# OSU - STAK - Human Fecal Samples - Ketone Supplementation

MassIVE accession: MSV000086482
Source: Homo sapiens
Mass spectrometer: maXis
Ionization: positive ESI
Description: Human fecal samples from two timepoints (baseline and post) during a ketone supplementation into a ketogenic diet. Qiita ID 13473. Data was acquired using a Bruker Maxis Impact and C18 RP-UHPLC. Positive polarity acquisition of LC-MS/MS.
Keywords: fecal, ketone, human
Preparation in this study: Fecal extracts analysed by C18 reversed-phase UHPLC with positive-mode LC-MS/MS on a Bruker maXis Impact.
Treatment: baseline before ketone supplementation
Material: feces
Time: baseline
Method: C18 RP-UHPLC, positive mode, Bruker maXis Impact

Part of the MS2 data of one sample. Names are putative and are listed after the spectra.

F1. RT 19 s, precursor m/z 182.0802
S, above 50% of base peak: 91.055	119.049 [C8H7O+ (CH5NO2 lost)]	136.075 [C8H10NO+ tyrosine immonium]
M, 15-50%: 95.050 [C6H7O+ (*c1ccc(O)cc1)]	107.050	123.044 [C7H7O2+ (C2H5NO lost)]
W, below 15%: 92.059	96.047	103.055 [C8H7+ (CH5NO3 lost)]	105.045	109.065 [C7H9O+ (*Cc1ccc(O)cc1)]	117.058	118.064 [C8H8N+ (CH2O2 + H2O lost)]	120.054	124.048	137.078	147.043 [C9H7O2+ (H2O + NH3 lost)]	180.100	182.081 [C9H12NO3+ (precursor)]
F2. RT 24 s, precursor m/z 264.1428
S, above 50% of base peak: 200.127 [C10H18NO3+ (CH2O2 + H2O lost)]
M, 15-50%: 131.058	182.116 [C10H16NO2+ (CH6O4 lost)]	228.121 [C11H18NO4+ (2 H2O lost)]
W, below 15%: 86.098	87.033	88.040	98.097	99.044 [C5H7O2+]	114.055 [C5H8NO2+]	126.055 [C6H8NO2+]	128.106 [C7H14NO+]	132.102 [C6H14NO2+]	140.106 [C8H14NO+]	144.064	164.107 [C10H14NO+]	183.120	201.130	218.137	246.132 [C11H20NO5+ (H2O lost)]
F3. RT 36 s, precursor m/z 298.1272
S, above 50% of base peak: 234.111 [C13H16NO3+ (CH2O2 + H2O lost)]
M, 15-50%: 120.081 [C8H10N+]	130.064 [C9H8N+]	131.054	132.081 [C9H10N+]	144.080 [C10H10N+]	162.091 [C10H12NO+]	262.105 [C14H16NO4+ (2 H2O lost)]	280.116 [C14H18NO5+ (H2O lost)]
W, below 15%: 70.068	87.033	103.056	105.069 [C8H9+]	107.050	114.054 [C5H8NO2+]	134.097 [C9H12N+]	152.064	156.080 [C11H10N+]	163.084	170.094	174.091 [C11H12NO+]	178.087 [C10H12NO2+]	180.066	181.096	198.091 [C13H12NO+]	216.097	235.113	296.117
F4. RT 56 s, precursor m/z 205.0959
S, above 50% of base peak: 118.065 [C8H8N+ (*c1c[nH]c2ccccc12)]	143.072 [C10H9N+•]	144.080 [C10H10N+ (CH3NO2 lost)]	146.060 [C9H8NO+ (C2H5NO lost)]
M, 15-50%: 115.054 [C9H7+ (C2H6N2O2 lost)]	130.065 [C9H8N+ indolylmethyl (quinolinium)]	132.080 [C9H10N+ (*Cc1c[nH]c2ccccc12)]	142.065 [C10H8N+ (CH5NO2 lost)]	159.092 [C10H11N2+ tryptophan immonium]	170.058	188.070 [C11H10NO2+ (NH3 lost)]
W, below 15%: 91.054 [C7H7+]	117.059	119.069	131.068	132.044	145.086	147.063	155.060	160.076	178.051
F5. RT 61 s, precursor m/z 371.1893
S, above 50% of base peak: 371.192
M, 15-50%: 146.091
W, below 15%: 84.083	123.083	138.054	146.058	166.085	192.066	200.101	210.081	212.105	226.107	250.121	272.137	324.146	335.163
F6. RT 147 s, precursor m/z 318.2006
S, above 50% of base peak: 159.112 [C7H15N2O2+]
M, 15-50%: 72.083	86.097 [C5H12N+]	102.091 [C5H12NO+]	149.060 [C9H9O2+]	150.061
W, below 15%: 84.084	87.057	105.034	110.069	114.091 [C6H12NO+]	116.070 [C5H10NO2+]	120.082	123.088	129.100	136.075 [C8H10NO+]	160.121	173.128 [C8H17N2O2+]	190.084	208.098	218.081	253.132	266.077	270.125	316.148
F7. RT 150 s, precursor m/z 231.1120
S, above 50% of base peak: 158.096 [C11H12N+ (C2H3NO2 lost)]
M, 15-50%: 130.065 [C9H8N+ indolylmethyl (quinolinium)]	143.072 [C10H9N+•]	154.064	168.080 [C12H10N+ (CH5NO2 lost)]
W, below 15%: 115.054	118.063	144.079	146.059 [C9H8NO+ (C4H7NO lost)]	155.070	156.080 [C11H10N+ (C2H5NO2 lost)]	157.087	159.098	167.074	169.085
F8. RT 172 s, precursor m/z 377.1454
S, above 50% of base peak: 243.087
M, 15-50%: 377.147 [C17H21N4O6+ (precursor)]
W, below 15%: 120.081 [C8H10N+]	172.085 [C10H10N3+]	177.064	198.066 [C11H8N3O+]	200.080 [C11H10N3O+]	216.075 [C11H10N3O2+]	233.165	244.088	261.124 [C14H17N2O3+]	277.117 [C14H17N2O4+]	359.136 [C17H19N4O5+ (H2O lost)]
F9. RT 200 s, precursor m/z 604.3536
S, above 50% of base peak: 89.061	133.086 [C6H13O3+]	155.070 [C8H11O3+]	177.112 [C8H17O4+]	587.328 [C26H51O14+ (NH3 lost)]
M, 15-50%: 87.046	111.044 [C6H7O2+]	125.058	199.096 [C10H15O4+]	287.144 [C21H19O+]	305.161 [C17H23NO4+•]	588.330
W, below 15%: 99.045	131.068	134.089	136.076	173.081 [C8H13O4+]	175.095 [C8H15O4+]	180.100	195.123 [C8H19O5+]	215.139	239.147 [C10H23O6+]	243.123 [C12H19O5+]	261.129	331.177	349.180	393.208	604.354 [C26H54NO14+ (precursor)]
F10. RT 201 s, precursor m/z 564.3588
S, above 50% of base peak: 89.061	133.085 [C6H13O3+ (*CCOCCOCCO)]
M, 15-50%: 177.111 [C8H17O4+ (*CCOCCOCCOCCO)]	547.334 [C24H51O13+ (NH3 lost)]
W, below 15%: 86.098	87.046	90.064	120.079	131.070	134.091	175.095	178.114	180.102	221.137 [C10H21O5+ (*CCOCCOCCOCCOCCO)]	265.162 [C12H25O6+ (*CCOCCOCCOCCOCCOCCO)]	337.106	404.096	548.334	564.354 [C24H54NO13+ (precursor)]
F11. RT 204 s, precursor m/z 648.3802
S, above 50% of base peak: 89.061	133.085 [C6H13O3+]	631.356 [C28H55O15+ (NH3 lost)]
M, 15-50%: 87.045	99.045	111.044 [C6H7O2+]	155.070 [C8H11O3+]	177.111 [C8H17O4+]	199.096 [C10H15O4+]	337.105 [C20H17O5+]	632.357
W, below 15%: 86.097	125.059 [C7H9O2+]	129.055 [C6H9O3+]	131.071 [C6H11O3+]	134.091	156.073	173.080 [C8H13O4+]	175.095 [C8H15O4+]	195.124	239.149 [C10H23O6+]	243.123 [C12H19O5+]	261.133 [C12H21O6+]	287.148 [C14H23O6+]	305.156	349.185 [C16H29O8+]	437.237	648.381 [C28H58NO15+ (precursor)]
F12. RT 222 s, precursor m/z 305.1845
S, above 50% of base peak: 180.101 [C10H14NO2+]
M, 15-50%: 124.076 [C7H10NO+]	138.092 [C8H12NO+]	166.085 [C9H12NO2+]	245.165 [C15H21N2O+ (C2H4O2 lost)]
W, below 15%: 95.086 [C7H11+]	108.081 [C7H10N+]	120.080 [C8H10N+]	121.088	122.095	162.091 [C10H12NO+]	168.102	181.105	246.168
F13. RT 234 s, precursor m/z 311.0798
S, above 50% of base peak: 156.076 [C6H10N3O2+]
M, 15-50%: 108.045 [C6H6NO+]	156.011 [C6H6NO2S+]	311.080 [C12H15N4O4S+ (precursor)]
W, below 15%: 92.051	127.050 [C5H7N2O2+]	141.053 [C7H9O3+]	154.060 [C6H8N3O2+]	155.068	157.048	157.079	173.058	218.022 [C6H8N3O4S+ (C6H7N lost)]	230.079	245.102 [C12H13N4O2+ (H2O2S lost)]
F14. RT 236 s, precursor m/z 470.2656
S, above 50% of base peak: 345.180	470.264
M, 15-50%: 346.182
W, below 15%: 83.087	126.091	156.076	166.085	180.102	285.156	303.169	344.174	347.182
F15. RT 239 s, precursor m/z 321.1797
S, above 50% of base peak: 108.081 [C7H10N+]	136.075 [C8H10NO+]	150.090 [C9H12NO+]	168.101 [C9H14NO2+]
M, 15-50%: 83.087	126.091 [C7H12NO+]	178.085 [C10H12NO2+]	196.097 [C10H14NO3+]
W, below 15%: 109.084	122.097 [C8H12N+]	134.096 [C9H12N+]	137.078	151.093	169.104	179.088	233.165 [C14H21N2O+ (C3H4O3 lost)]	261.159 [C15H21N2O2+ (C2H4O2 lost)]	275.175 [C16H23N2O2+ (CH2O2 lost)]	285.158
F16. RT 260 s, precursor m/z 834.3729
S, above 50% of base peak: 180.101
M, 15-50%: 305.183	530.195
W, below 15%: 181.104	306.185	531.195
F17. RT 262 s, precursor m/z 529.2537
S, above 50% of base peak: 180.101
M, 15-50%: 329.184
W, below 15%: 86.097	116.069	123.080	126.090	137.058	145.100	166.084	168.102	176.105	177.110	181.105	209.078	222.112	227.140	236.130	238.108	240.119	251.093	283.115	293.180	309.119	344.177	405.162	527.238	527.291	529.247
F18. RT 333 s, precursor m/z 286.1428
S, above 50% of base peak: 135.043 [C8H7O2+]	201.054 [C12H9O3+ (*C(=O)C=CC=Cc1ccc2c(c1)OCO2)]
M, 15-50%: 115.055 [C9H7+]	143.048 [C10H7O+]	171.043 [C11H7O2+]	173.060 [C11H9O2+ (*C=CC=Cc1ccc2c(c1)OCO2)]
W, below 15%: 99.046	105.071	109.103	159.043 [C10H7O2+]	172.991	202.058	286.146 [C17H20NO3+ (precursor)]
F19. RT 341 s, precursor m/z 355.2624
S, above 50% of base peak: 145.100 [C11H13+]	309.256 [C23H33+ (CH2O2 lost)]
M, 15-50%: 107.087	147.117 [C11H15+]	149.132 [C11H17+]	159.116 [C12H15+]	199.147 [C15H19+]	213.163 [C16H21+]	310.260	355.264 [C24H35O2+ (precursor)]
W, below 15%: 93.070 [C7H9+]	95.087	109.101 [C8H13+]	119.086 [C9H11+]	121.100 [C9H13+]	131.084	133.101 [C10H13+]	135.116 [C10H15+]	146.106	157.101 [C12H13+]	161.132 [C12H17+]	163.147 [C12H19+]	173.132 [C13H17+]	187.147 [C14H19+]	201.163 [C15H21+]	215.179 [C16H23+]	227.178 [C17H23+]	337.250 [C24H33O+ (H2O lost)]
F20. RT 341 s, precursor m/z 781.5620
S, above 50% of base peak: 355.262 [C24H35O2+]	373.273 [C24H37O3+]
M, 15-50%: 309.256 [C23H33+]	337.251 [C24H33O+]	356.266	374.276	391.283 [C24H39O4+]
W, below 15%: 310.261	338.254	357.270	375.279	392.287

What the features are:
F1 (182.0802): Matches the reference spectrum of Tyrosine. Formula C9H11NO3, ion [M+H]+, structure NC(Cc1ccc(O)cc1)C(=O)O. Belongs to Carboxylic acids and derivatives.
F2 (264.1428): C11H22NO6+; most likely C11H21NO6 as [M+H]+. No structure assigned. Class: Carboxylic acids and derivatives.
Chance of each structure for C11H21NO6 [M+H]+: 0.19 CC(C)CC(NCC(=O)C(O)C(O)CO)C(=O)O; 0.16 CC(C)CC(NCC1(O)OCC(O)C1O)C(=O)O (in silico); 0.65 other
F3 (298.1272): C14H20NO6+; most likely C14H19NO6 as [M+H]+. No structure assigned. Class: Carboxylic acids and derivatives. (p = 0.95).
Chance of each structure for C14H19NO6 [M+H]+: 0.28 O=C(O)C(Cc1ccccc1)NCC1(O)OCC(O)C1O; 0.05 O=CC(NC(Cc1ccccc1)C(=O)O)C(O)C(O)CO (in silico); 0.03 O=C(O)C(Cc1ccccc1)N=CC(O)C(O)C(O)CO (in silico); 0.64 other
F4 (205.0959): C11H12N2O2, seen as [M+H]+. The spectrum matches Tryptophan, NC(Cc1c[nH]c2ccccc12)C(=O)O (MSI level 2). No standard was run, so an isomer is possible. (Organoheterocyclic compounds / Indoles and derivatives)
F5 (371.1893): No confident match or formula.
F6 (318.2006): C14H28N3O5+; most likely C14H27N3O5 as [M+H]+. No structure assigned. Class: Carboxylic acids and derivatives.
Chance of each structure for C14H27N3O5 [M+H]+: 0.13 Ser-Val-Leu, CC(C)CC(NC(=O)C(NC(=O)C(N)CO)C(C)C)C(=O)O; 0.07 Ser-Val-Ile, CCC(C)C(NC(=O)C(NC(=O)C(N)CO)C(C)C)C(=O)O; 0.80 other
F7 (231.1120): [M+H]+ of Tetrahydroharman-3-carboxylic acid (C13H14N2O2); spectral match. CC1NC(C(=O)O)Cc2c1[nH]c1ccccc21. Belongs to Alkaloids and derivatives / Harmala alkaloids.
F8 (377.1454): Best structure, with high confidence: Riboflavin, Cc1cc2nc3c(=O)[nH]c(=O)nc-3n(CC(O)C(O)C(O)CO)c2cc1C (C17H20N4O6, [M+H]+). Class: Pteridines and derivatives.
Chance of each structure for C17H20N4O6 [M+H]+: 0.92 Riboflavin, Cc1cc2nc3c(=O)[nH]c(=O)nc-3n(CC(O)C(O)C(O)CO)c2cc1C; 0.08 other
F9 (604.3536): C26H54NO14+; most likely C26H50O14 as [M+NH4]+. No structure assigned. (p = 0.94)
F10 (564.3588): Best structure, with high confidence: dodecaethylene glycol, OCCOCCOCCOCCOCCOCCOCCOCCOCCOCCOCCOCCO (C24H50O13, [M+NH4]+). Class: Organooxygen compounds.
Chance of each structure for C24H50O13 [M+NH4]+: 0.93 dodecaethylene glycol, OCCOCCOCCOCCOCCOCCOCCOCCOCCOCCOCCOCCO; 0.07 other
F11 (648.3802): C28H58NO15+; most likely C28H54O15 as [M+NH4]+. No structure assigned. (p = 0.93).
Chance of each structure for C28H54O15 [M+NH4]+: 0.08 OCCOCCOCCOCCOCCOCCOC1COC2C(OCCOCCOCCOCCOCCO)COC12 (in silico); 0.05 O=C(O)CCCCC(=O)OCCOCCOCCOCCOCCOCCOCCOCCOCCOCCOCCO; 0.87 other
F12 (305.1845): Ion formula C17H25N2O3+; adduct and structure open.
F13 (311.0798): Ion formula C12H15N4O4S+; adduct and structure open. Class: Benzene and substituted derivatives.
F14 (470.2656): No annotation.
F15 (321.1797): C17H25N2O4+; most likely C17H24N2O4 as [M+H]+. No structure assigned. (p = 0.90)
F16 (834.3729): Unknown.
F17 (529.2537): No confident match or formula.
F18 (286.1428): C17H19NO3, seen as [M+H]+. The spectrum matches Piperine, O=C(C=CC=Cc1ccc2c(c1)OCO2)N1CCCCC1 (MSI level 2). Compound class: Alkaloids and derivatives.
F19 (355.2624): Ion formula C24H35O2+; adduct and structure open. Class: Steroids and steroid derivatives. Possibly formed in the source.
F20 (781.5620): Ion formula C48H77O8+; adduct and structure open. Class: Steroids and steroid derivatives. (p = 1.00)
